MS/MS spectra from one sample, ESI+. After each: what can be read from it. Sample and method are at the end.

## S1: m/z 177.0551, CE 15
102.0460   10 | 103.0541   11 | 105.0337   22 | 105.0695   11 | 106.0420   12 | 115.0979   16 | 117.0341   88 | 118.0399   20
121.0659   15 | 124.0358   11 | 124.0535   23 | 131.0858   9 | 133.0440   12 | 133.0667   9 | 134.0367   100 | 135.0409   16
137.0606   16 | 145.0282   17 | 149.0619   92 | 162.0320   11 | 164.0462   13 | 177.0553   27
The ion is C10H9O3+. (p = 1.00). Retention 2.2 min.
Assigned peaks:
  177.0553 C10H9O3+ (precursor)
  145.0282 C9H5O2+ (CH4O lost)
  121.0659 C8H9O+ (C2O2 lost)
  117.0341 C8H5O+ (C2H4O2 lost)
  105.0695 C8H9+ (C2O3 lost)
  105.0337 C7H5O+ (C3H4O2 lost)
  103.0541 C8H7+ (C2H2O3 lost)
Possible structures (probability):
  0.13 IsoFerulic acid, COc1ccc(C=CC(=O)O)cc1O as [M+H-H2O]+
  0.04 7-Methoxybenzofuran-5-carbaldehyde, COc1cc(C=O)cc2ccoc12 as [M+H]+
  0.83 not listed

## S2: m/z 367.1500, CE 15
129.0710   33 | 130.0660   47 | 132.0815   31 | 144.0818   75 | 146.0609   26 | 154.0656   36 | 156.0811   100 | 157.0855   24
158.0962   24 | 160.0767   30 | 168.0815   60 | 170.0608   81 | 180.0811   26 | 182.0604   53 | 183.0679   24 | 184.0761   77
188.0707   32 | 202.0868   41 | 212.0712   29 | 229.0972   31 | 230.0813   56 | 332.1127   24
Formula C17H22N2O7, ion [M+H]+. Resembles 1-beta-D-Glucopyranosyl-L-tryptophan (NC(Cc1cn(C2OC(CO)C(O)C(O)C2O)c2ccccc12)C(=O)O) but not peak for peak; possibly an isomer. Belongs to Nucleosides, nucleotides, and analogues / Nucleoside and nucleotide analogues. Retention 1.7 min.
Assigned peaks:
  332.1127 C17H18NO6+ (H2O + NH3 lost)
  230.0813 C13H12NO3+
  229.0972 C13H13N2O2+
  202.0868 C12H12NO2+
  188.0707 C11H10NO2+
  184.0761 C12H10NO+
  182.0604 C12H8NO+
  180.0811 C13H10N+
  170.0608 C11H8NO+
  168.0815 C12H10N+
  160.0767 C10H10NO+
  158.0962 C11H12N+
  156.0811 C11H10N+
  146.0609 C9H8NO+
  144.0818 C10H10N+
  132.0815 C9H10N+
  130.0660 C9H8N+
  129.0710 C10H9+

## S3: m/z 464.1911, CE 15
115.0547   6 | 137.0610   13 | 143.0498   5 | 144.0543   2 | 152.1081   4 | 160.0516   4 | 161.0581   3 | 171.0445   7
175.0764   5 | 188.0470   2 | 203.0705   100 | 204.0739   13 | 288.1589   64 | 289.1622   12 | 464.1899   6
C23H30NO9+; most likely C23H29NO9 as [M+H]+. No structure assigned. Likely class: Organooxygen compounds. (p = 0.96). Retention 5.8 min.
Assigned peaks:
  464.1899 C23H30NO9+ (precursor)
  288.1589 C17H22NO3+
  203.0705 C12H11O3+
  175.0764 C11H11O2+
  171.0445 C11H7O2+
  143.0498 C10H7O+
  137.0610 C8H9O2+
  115.0547 C9H7+
Possible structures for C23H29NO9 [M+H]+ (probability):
  0.21 COc1cc(C=CC=CC(=O)N2CCCCC2)ccc1OC1OC(C(=O)O)C(O)C(O)C1O (in silico)
  0.03 COc1ccc(C=CC=CC(=O)N2CCCCC2)cc1OC1OC(C(=O)O)C(O)C(O)C1O (in silico)
  0.76 not listed

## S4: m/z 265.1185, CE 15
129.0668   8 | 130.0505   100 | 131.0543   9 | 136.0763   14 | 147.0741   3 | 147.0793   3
Best structure, with high confidence: Phenylacetylglutamine, NC(=O)CCC(NC(=O)Cc1ccccc1)C(=O)O (C13H16N2O4, [M+H]+). Likely class: Carboxylic acids and derivatives. (p = 0.93). Retention 2.3 min.
Assigned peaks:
  136.0763 C8H10NO+ (piece *NC(=O)Cc1ccccc1)
  130.0505 C5H8NO3+ (piece *C(CCC(N)=O)C(=O)O)
  129.0668 C5H9N2O2+
Possible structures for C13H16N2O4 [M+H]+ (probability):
  0.93 Phenylacetylglutamine, NC(=O)CCC(NC(=O)Cc1ccccc1)C(=O)O
  0.07 not listed

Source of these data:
Instrument: Waters SYNAPT G2-S
